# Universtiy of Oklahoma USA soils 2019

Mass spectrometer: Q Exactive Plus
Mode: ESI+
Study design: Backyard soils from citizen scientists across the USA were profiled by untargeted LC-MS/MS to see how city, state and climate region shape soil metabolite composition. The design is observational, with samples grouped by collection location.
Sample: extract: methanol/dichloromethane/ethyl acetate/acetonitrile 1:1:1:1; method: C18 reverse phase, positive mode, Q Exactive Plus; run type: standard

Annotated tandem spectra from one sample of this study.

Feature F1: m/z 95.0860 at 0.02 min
53.0393 ... 5 <C4H5+>
54.0347 ... 3
55.0550 ... 29 <C4H7+>
65.0391 ... 11 <C5H5+>
67.0549 ... 100 <C5H7+>
93.0701 ... 17
95.0859 ... 79 <C7H11+ precursor>
Annotation: Composition C7H11+; not identified further.
Ranked candidates for C7H12O [M+H-H2O]+: 2E,4Z-Heptadien-1-ol, CCC=CC=CCO 13%; none of these 87%

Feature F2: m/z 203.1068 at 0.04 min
105.0701 ... 11 <C8H9+>
133.1012 ... 12 <C10H13+>
145.0646 ... 4
146.0722 ... 13 <C10H10O+•>
161.0959 ... 100 <C11H13O+>
175.0752 ... 3
185.0961 ... 12 <C13H13O+>
203.1063 ... 38 <C13H15O2+ precursor>
Annotation: Composition C13H15O2+; not identified further.

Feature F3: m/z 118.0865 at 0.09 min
55.0549 ... 12 <C4H7+>
72.0813 ... 100 <C4H10N+>
91.0546 ... 11
Annotation: Composition C5H12NO2+; not identified further. Class: Carboxylic acids and derivatives.
